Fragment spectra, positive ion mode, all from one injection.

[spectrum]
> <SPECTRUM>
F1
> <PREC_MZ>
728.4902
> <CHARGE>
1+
86.0963[100] (C5H12N+);
157.1333[29] (C8H17N2O+);
171.1125[16] (C8H15N2O2+);
173.1281[47] (C8H17N2O2+);
183.1124[20] (C9H15N2O2+);
185.1283[30] (C9H17N2O2+);
185.1644[61] (C10H21N2O+);
201.1229[59] (C9H17N2O3+);
213.1593[47] (C11H21N2O2+);
239.1748[13] (C13H23N2O2+);
254.1496[13] (C12H20N3O3+);
272.1597[41] (C12H22N3O4+);
296.1958[45] (C15H26N3O3+);
314.2064[24] (C15H28N3O4+);
367.2333[21];
385.2416[15] (C17H37O9+);
395.2652[13] (C20H35N4O4+);
466.3016[16];
480.3167[13];
484.3118[13] (C23H42N5O6+);
579.3851[14] (C29H51N6O6+);
728.4933[16] (C35H66N7O9+ precursor)
Ion C35H66N7O9+, likely [M+H]+ of C35H65N7O9; structure open. It comes off at 189 s.

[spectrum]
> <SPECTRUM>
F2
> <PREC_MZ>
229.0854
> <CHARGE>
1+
81.0335[29] (C5H5O+);
91.0540[3];
123.0914[10];
141.0694[5] (C11H9+);
147.1165[7];
151.0863[31];
153.0694[7] (C12H9+);
155.0852[30] (C12H11+);
165.0695[9] (C13H9+);
183.0801[100] (C13H11O+);
187.0748[32] (C12H11O2+);
201.0905[3];
211.0747[48] (C14H11O2+);
211.1218[8];
229.0854[27] (C14H13O3+ precursor)
Ion C14H13O3+, likely [M+H]+ of C14H12O3; structure open. It comes off at 190 s.

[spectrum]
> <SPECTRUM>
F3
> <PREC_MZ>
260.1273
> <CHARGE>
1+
91.0540[10] (C7H7+);
186.1274[12] (C13H16N+);
204.0651[4];
214.1223[100] (C14H16NO+);
232.0600[9];
242.1164[4];
260.1273[17] (C15H18NO3+ precursor)
Ion C15H18NO3+, likely [M+H]+ of C15H17NO3; structure open. It comes off at 191 s.

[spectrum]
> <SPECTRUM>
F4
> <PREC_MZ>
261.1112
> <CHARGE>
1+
81.0699[17] (C6H9+);
86.0964[8];
91.0541[8] (C7H7+);
93.0698[11] (C7H9+);
109.0647[74] (C7H9O+);
120.0807[18];
137.0595[89] (C8H9O2+);
151.0752[5] (C9H11O2+);
155.0853[11] (C12H11+);
157.1009[6] (C12H13+);
176.0699[5];
183.0802[30] (C13H11O+);
185.0955[5] (C13H13O+);
188.1434[5];
200.0826[5];
201.0892[8];
211.0750[13] (C14H11O2+);
215.1055[33] (C14H15O2+);
228.0779[5];
243.0992[17];
243.1502[7];
261.1109[100] (C15H17O4+ precursor)
The ion is best explained as C15H17O4+. It comes off at 192 s.

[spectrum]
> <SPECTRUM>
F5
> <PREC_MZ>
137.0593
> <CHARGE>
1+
79.0543[3] (C6H7+);
81.0699[9] (C6H9+);
91.0541[32] (C7H7+);
94.0412[2];
95.0490[5] (C6H7O+);
96.0441[3];
109.0647[16] (C7H9O+);
109.0754[2];
119.0489[16] (C8H7O+);
137.0596[100] (C8H9O2+ precursor)
The ion is C8H9O2+. May be an in-source fragment of F4. It comes off at 193 s.

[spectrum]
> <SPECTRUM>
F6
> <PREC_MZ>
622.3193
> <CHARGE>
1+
86.0964[8] (C5H12N+);
116.0705[1] (C5H10NO2+);
120.0806[6] (C8H10N+);
137.0596[1] (C8H9O2+);
138.0523[2] (C5H9NNaO2+);
182.0810[1] (C9H12NO3+);
188.0682[5] (C9H11NNaO2+);
219.1107[3] (C10H16N2NaO2+);
246.1208[4] (C11H17N3NaO2+);
247.1046[3] (C11H16N2NaO3+);
251.1373[2];
265.1153[4] (C11H18N2NaO4+);
301.1521[1] (C15H22N2NaO3+);
366.1780[6] (C19H25N3NaO3+);
393.1911[3];
394.1733[4] (C20H25N3NaO4+);
398.2040[1];
412.1836[23] (C20H27N3NaO5+);
479.2622[20] (C25H36N4NaO4+);
507.2534[2];
525.2675[27] (C26H38N4NaO6+);
622.3209[100] (C31H45N5NaO7+ precursor)
Ion C31H45N5NaO7+, likely [M+Na]+ of C31H45N5O7; structure open. Class: Polypeptides. It comes off at 197 s.
Possible structures for C31H45N5O7 [M+Na]+ (probability): CCC(C)C(NC(=O)C(Cc1ccccc1)NC(=O)C(CC(C)C)NC(=O)C1CCC(=O)N1)C(=O)N1CCCC1C(=O)O (in silico): 8%; CCC(C)C(NC(=O)C1CCC(=O)N1)C(=O)NC(Cc1ccccc1)C(=O)NC(C(=O)N1CCCC1C(=O)O)C(C)CC (in silico): 6%; something else: 86%

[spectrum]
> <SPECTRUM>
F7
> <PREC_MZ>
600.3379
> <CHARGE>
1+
86.0964[67] (C5H12N+);
116.0704[20] (C5H10NO2+);
120.0806[100] (C8H10N+);
197.1280[6] (C10H17N2O2+);
229.1543[5] (C11H21N2O3+);
344.1963[4] (C19H26N3O3+);
372.1913[21] (C20H26N3O4+);
457.2803[4] (C25H37N4O4+);
485.2752[3]
Ion C31H46N5O7+, likely [M+H]+ of C31H45N5O7; structure open. Class: Polypeptides. It comes off at 197 s.
Possible structures for C31H45N5O7 [M+H]+ (probability): CCC(C)C(NC(=O)C(Cc1ccccc1)NC(=O)C(CC(C)C)NC(=O)C1CCC(=O)N1)C(=O)N1CCCC1C(=O)O (in silico): 9%; CCC(C)C(NC(=O)C1CCC(=O)N1)C(=O)NC(Cc1ccccc1)C(=O)NC(C(=O)N1CCCC1C(=O)O)C(C)CC (in silico): 7%; something else: 84%

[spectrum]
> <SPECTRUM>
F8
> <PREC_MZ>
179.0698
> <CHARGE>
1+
79.0543[7] (C6H7+);
91.0540[8] (C7H7+);
93.0696[3];
97.0281[3];
105.0697[31] (C8H9+);
107.0854[10] (C8H11+);
109.0646[6] (C7H9O+);
111.0438[4] (C6H7O2+);
115.0540[5] (C9H7+);
117.0697[7] (C9H9+);
119.0490[8] (C8H7O+);
123.0801[4] (C8H11O+);
133.0645[75] (C9H9O+);
135.0801[5] (C9H11O+);
137.0594[8] (C8H9O2+);
151.0751[9] (C9H11O2+);
152.1067[3];
161.0594[37] (C10H9O2+);
179.0699[100] (C10H11O3+ precursor)
The ion is C10H11O3+. It comes off at 199 s.

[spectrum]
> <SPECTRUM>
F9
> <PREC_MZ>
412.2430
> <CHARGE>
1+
81.0334[3];
84.0808[3];
86.0964[100] (C5H12N+);
116.0704[100] (C5H10NO2+);
140.0703[6] (C7H10NO2+);
140.1432[11] (C9H18N+);
151.0752[6] (C9H11O2+);
154.0860[8] (C8H12NO2+);
154.1225[6] (C9H16NO+);
156.1018[9] (C8H14NO2+);
168.0652[3];
168.1018[5] (C9H14NO2+);
182.1172[8] (C10H16NO2+);
229.1546[6] (C11H21N2O3+);
253.1539[3];
394.1685[3]
Ion C20H34N3O6+, likely [M+H]+ of C20H33N3O6; structure open. Class: Carboxylic acids and derivatives. It comes off at 199 s.

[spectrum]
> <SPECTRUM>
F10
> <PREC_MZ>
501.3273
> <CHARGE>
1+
81.0336[5] (C5H5O+);
86.0964[100] (C5H12N+);
107.0489[4];
120.0805[19] (C8H10N+);
132.1017[8] (C6H14NO2+);
151.0751[5] (C9H11O2+);
157.1335[19] (C8H17N2O+);
158.1174[68] (C8H16NO2+);
179.0812[23] (C9H11N2O2+);
185.1283[10] (C9H17N2O2+);
186.1121[92] (C9H16NO3+);
189.1237[6] (C8H17N2O3+);
207.1121[7] (C11H15N2O2+);
213.1026[5] (C13H13N2O+);
214.1225[7] (C14H16NO+);
245.1855[15] (C12H25N2O3+);
257.1492[65] (C12H21N2O4+);
285.1223[9];
295.1643[7] (C15H23N2O4+);
297.0751[7];
370.2330[6] (C18H32N3O5+);
402.1710[6]
Ion C24H45N4O7+, likely [M+H]+ of C24H44N4O7; structure open. Class: Carboxylic acids and derivatives. It comes off at 203 s.

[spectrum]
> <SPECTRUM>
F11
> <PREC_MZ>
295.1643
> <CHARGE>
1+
81.0336[13] (C5H5O+);
81.0700[11] (C6H9+);
95.0490[11] (C6H7O+);
95.0854[9] (C7H11+);
107.0854[10] (C8H11+);
120.0806[10] (C8H10N+);
122.0962[100] (C8H12N+);
130.0650[35] (C9H8N+);
132.0808[16] (C9H10N+);
150.0910[78] (C9H12NO+);
154.0862[15] (C8H12NO2+);
154.1223[35] (C9H16NO+);
163.0388[11] (C9H7O3+);
164.0705[25] (C9H10NO2+);
178.0864[20] (C10H12NO2+);
182.0815[23] (C9H12NO3+);
182.1172[27] (C10H16NO2+);
221.1646[38] (C13H21N2O+);
249.1024[10];
249.1599[19] (C14H21N2O2+);
267.1127[9];
267.1709[24]
Ion C15H23N2O4+, likely [M+H]+ of C15H22N2O4; structure open. It comes off at 204 s.

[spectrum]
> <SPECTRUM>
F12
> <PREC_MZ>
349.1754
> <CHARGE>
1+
86.0964[24] (C5H12N+);
120.0806[100] (C8H10N+);
132.1017[4];
156.1018[14] (C8H14NO2+);
166.0861[31] (C9H12NO2+);
190.0857[4] (C11H12NO2+)
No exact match. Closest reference: a known compound, CCCC=CC(=O)NC(Cc1ccccc1)C(=O)O ([M+H]+ 262.1438), shifted by +87.0320 (+C3H5NO2). That gives C18H24N2O5 ([M+H]+). The link is tentative. It comes off at 205 s.

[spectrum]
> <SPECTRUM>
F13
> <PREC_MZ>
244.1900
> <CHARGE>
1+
81.0335[11];
81.0699[13] (C6H9+);
83.0855[9] (C6H11+);
91.0541[8];
95.0853[9] (C7H11+);
97.1011[8] (C7H13+);
105.0697[9];
107.0853[10] (C8H11+);
121.1009[8] (C9H13+);
131.0491[8];
163.1478[19] (C12H19+);
170.0962[17];
180.1744[32] (C12H22N+);
181.1584[7] (C12H21O+);
198.0908[15];
198.1848[7] (C12H24NO+);
202.0850[7];
216.1018[17];
216.1357[8];
226.0864[9];
226.1223[7];
226.1800[100] (C13H24NO2+)
[M+H]+ of C13H25NO3. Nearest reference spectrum N-Undecanoylglycine, CCCCCCCCCCC(=O)NCC(=O)O; the fit is partial, so an isomer is as likely. Chain, branch and double-bond positions are not determined. Belongs to Organic acids and derivatives > Carboxylic acids and derivatives. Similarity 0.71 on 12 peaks. It comes off at 206 s.

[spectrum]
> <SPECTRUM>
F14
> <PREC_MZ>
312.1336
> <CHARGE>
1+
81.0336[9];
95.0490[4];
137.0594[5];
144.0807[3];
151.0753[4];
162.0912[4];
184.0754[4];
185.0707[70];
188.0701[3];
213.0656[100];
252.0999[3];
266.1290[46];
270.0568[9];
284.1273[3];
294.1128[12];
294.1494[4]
No annotation. It comes off at 206 s.

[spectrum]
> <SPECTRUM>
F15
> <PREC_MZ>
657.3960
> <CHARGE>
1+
86.0964[39] (C5H12N+);
116.0705[4] (C5H10NO2+);
120.0806[15] (C8H10N+);
136.0757[6] (C8H10NO+);
140.1433[8] (C9H18N+);
158.1173[13] (C8H16NO2+);
163.0388[5] (C9H7O3+);
183.1489[100] (C10H19N2O+);
186.1122[7] (C9H16NO3+);
211.1439[41] (C11H19N2O2+);
217.1333[42] (C13H17N2O+);
228.1704[83] (C11H22N3O2+);
229.1557[8];
230.1574[4];
245.1283[26] (C14H17N2O2+);
283.1644[47] (C14H23N2O4+);
342.1799[5] (C19H24N3O3+);
427.2697[5];
430.2338[10] (C23H32N3O5+);
455.2646[6] (C25H35N4O4+);
472.2919[10] (C25H38N5O4+);
527.2850[5] (C28H39N4O6+)
Ion C34H53N6O7+, likely [M+H]+ of C34H52N6O7; structure open. Class: Polypeptides. It comes off at 206 s.

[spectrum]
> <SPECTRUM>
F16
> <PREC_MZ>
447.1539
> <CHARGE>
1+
81.0335[90] (C5H5O+);
120.0806[8] (C8H10N+);
130.0649[46] (C9H8N+);
135.0438[8] (C8H7O2+);
145.0281[9] (C9H5O2+);
163.0387[100] (C9H7O3+);
188.0702[4];
196.0753[17] (C13H10NO+);
200.0704[5] (C12H10NO2+);
208.0755[7] (C14H10NO+);
210.0911[6] (C14H12NO+);
222.0911[10] (C15H12NO+);
239.1176[4];
243.0630[5];
268.0962[43] (C16H14NO3+);
285.1226[25] (C16H17N2O3+);
359.1385[21] (C22H19N2O3+);
401.1484[9] (C24H21N2O4+);
447.1502[6] (C25H23N2O6+ precursor)
Ion C25H23N2O6+, likely [M+H]+ of C25H22N2O6; structure open. Class: Carboxylic acids and derivatives. It comes off at 206 s.
Possible structures for C25H22N2O6 [M+H]+ (probability): O=C(O)C(Cc1c[nH]c2ccccc12)N(Cc1ccco1)C(=O)C=Cc1ccc(O)c(O)c1 (in silico): 22%; something else: 78%

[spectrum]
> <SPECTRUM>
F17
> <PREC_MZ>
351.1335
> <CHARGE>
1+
81.0699[3];
95.0854[4];
119.0490[10] (C8H7O+);
147.0439[100] (C9H7O2+);
262.2243[4];
280.2347[14];
298.2451[3];
351.1359[5] (C20H19N2O4+ precursor)
Ion C20H19N2O4+, likely [M+H]+ of C20H18N2O4; structure open. It comes off at 207 s.
Possible structures for C20H18N2O4 [M+H]+ (probability): O=C(C=Cc1ccc(O)cc1)NC(Cc1c[nH]c2ccccc12)C(=O)O: 38%; something else: 62%

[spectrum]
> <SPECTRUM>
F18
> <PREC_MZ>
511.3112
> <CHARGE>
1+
86.0964[100] (C5H12N+);
116.0704[43] (C5H10NO2+);
156.1017[7] (C8H14NO2+);
229.1543[13] (C11H21N2O3+);
255.1698[5] (C13H23N2O3+);
283.1644[24] (C14H23N2O4+);
396.2483[4]
Ion C25H43N4O7+, likely [M+H]+ of C25H42N4O7; structure open. Class: Carboxylic acids and derivatives. It comes off at 212 s.

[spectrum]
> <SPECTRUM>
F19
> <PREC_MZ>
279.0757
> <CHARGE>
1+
80.0495[24];
81.0335[4] (C5H5O+);
94.0651[5];
95.0489[3];
120.0806[7];
136.1119[94];
150.0905[3];
205.0754[37] (C14H9N2+);
205.1335[3];
233.0705[45] (C15H9N2O+);
233.1643[9];
244.0962[11];
251.0811[100] (C15H11N2O2+);
261.1954[3];
279.0755[85] (C16H11N2O3+ precursor)
Ion C16H11N2O3+, likely [M+H]+ of C16H10N2O3; structure open. It comes off at 213 s.
Possible structures for C16H10N2O3 [M+H]+ (probability): 1-(furan-3-yl)-9H-pyrido[3,4-b]indole-3-carboxylic acid, O=C(O)c1cc2c([nH]c3ccccc32)c(-c2ccoc2)n1: 24%; Dehydroxymethylflazine, O=C(O)c1cc2c([nH]c3ccccc32)c(-c2ccco2)n1: 23%; O=C(O)C(=O)c1c[nH]c2c1ccc1c3ccccc3[nH]c12: 4%; 11-oxo-5,10-dihydroindolo[3,2-b]quinoline-9-carboxylic acid, O=C(O)c1cccc2c1[nH]c1c(=O)c3ccccc3[nH]c12: 3%; something else: 46%

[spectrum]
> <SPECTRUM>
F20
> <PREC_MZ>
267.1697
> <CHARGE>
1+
83.0604[8] (C4H7N2+);
152.0942[8];
153.1020[100] (C8H13N2O+);
221.1649[8] (C13H21N2O+);
223.1803[28] (C13H23N2O+);
249.1595[7] (C14H21N2O2+);
267.1696[60] (C14H23N2O3+ precursor)
Ion C14H23N2O3+, likely [M+H]+ of C14H22N2O3; structure open. It comes off at 213 s.

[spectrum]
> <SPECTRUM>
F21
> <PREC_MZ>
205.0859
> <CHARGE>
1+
91.0540[4] (C7H7+);
95.0490[2];
107.0490[2] (C7H7O+);
117.0697[3] (C9H9+);
121.0646[2];
123.0438[7];
131.0853[8] (C10H11+);
135.0802[4] (C9H11O+);
141.0696[2] (C11H9+);
144.0566[2];
145.0645[9];
147.0438[1];
149.0959[2];
159.0802[18] (C11H11O+);
162.0673[3];
163.0751[7];
177.0904[3] (C11H13O2+);
187.0749[47] (C12H11O2+);
205.0855[100] (C12H13O3+ precursor)
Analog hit: 5-Methylmellein | Cc1ccc(O)c2c1CC(C)OC2=O | [M+H]+ | delta +12.0000 | +C. So [M+H]+ of C12H12O3. Treat the relationship as a lead only. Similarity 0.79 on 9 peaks. It comes off at 214 s.

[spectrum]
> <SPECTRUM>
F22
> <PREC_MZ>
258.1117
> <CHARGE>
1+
81.0334[4] (C5H5O+);
82.0651[9] (C5H8N+);
91.0541[23] (C7H7+);
94.0649[6] (C6H8N+);
103.0540[11] (C8H7+);
105.0697[5] (C8H9+);
107.0490[8] (C7H7O+);
131.0490[18] (C9H7O+);
163.1226[3];
176.0699[3];
182.0962[7] (C13H12N+);
184.1118[74] (C13H14N+);
190.0856[5] (C11H12NO2+);
212.1066[28] (C14H14NO+);
216.1022[4];
230.1172[100] (C14H16NO2+);
240.1006[5] (C15H14NO2+);
258.1120[33] (C15H16NO3+ precursor)
Ion C15H16NO3+, likely [M+H]+ of C15H15NO3; structure open. It comes off at 214 s.
Possible structures for C15H15NO3 [M+H]+ (probability): 3-(3-formyl-2,5-dimethylpyrrol-1-yl)-4-methylbenzoic acid, Cc1ccc(C(=O)O)cc1-n1c(C)cc(C=O)c1C: 9%; Cc1ccc(C=O)n1C(Cc1ccccc1)C(=O)O (in silico): 6%; something else: 85%

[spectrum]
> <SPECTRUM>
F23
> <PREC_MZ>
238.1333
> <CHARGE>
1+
109.0759[60] (C6H9N2+);
130.0649[100] (C9H8N+);
136.0755[4];
138.1274[4];
150.1276[4];
178.1224[5];
192.1379[6];
196.1328[15];
238.1333[24] (C15H16N3+ precursor)
Ion C15H16N3+, likely [M+H]+ of C15H15N3; structure open. Class: Indoles and derivatives. It comes off at 214 s.

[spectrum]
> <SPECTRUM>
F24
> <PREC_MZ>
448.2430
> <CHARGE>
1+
86.0964[14] (C5H12N+);
120.0806[100] (C8H10N+);
148.1119[3];
156.1018[28] (C8H14NO2+);
166.0861[49] (C9H12NO2+);
255.1700[7] (C13H23N2O3+);
283.1644[8] (C14H23N2O4+)
Ion C23H34N3O6+, likely [M+H]+ of C23H33N3O6; structure open. Class: Carboxylic acids and derivatives. It comes off at 219 s.

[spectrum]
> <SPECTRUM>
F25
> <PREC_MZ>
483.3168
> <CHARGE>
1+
81.0335[5] (C5H5O+);
86.0964[100] (C5H12N+);
95.0489[4];
120.0808[5] (C8H10N+);
132.1015[5] (C6H14NO2+);
137.0595[3];
140.1068[63] (C8H14NO+);
151.0750[6] (C9H11O2+);
157.1334[50] (C8H17N2O+);
168.1017[84] (C9H14NO2+);
185.1284[25] (C9H17N2O2+);
194.1174[8] (C11H16NO2+);
195.1206[4];
239.1385[50] (C12H19N2O3+);
245.1854[15] (C12H25N2O3+);
297.1590[6];
352.2238[5]
Ion C24H43N4O6+, likely [M+H]+ of C24H42N4O6; structure open. Class: Carboxylic acids and derivatives. It comes off at 220 s.

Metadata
Instrument: Q Exactive
Run type: standard
Material: coffee stain extract
Extract: methanol-water (1:1)
Method: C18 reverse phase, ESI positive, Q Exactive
Data set: phase2 1000 teeth
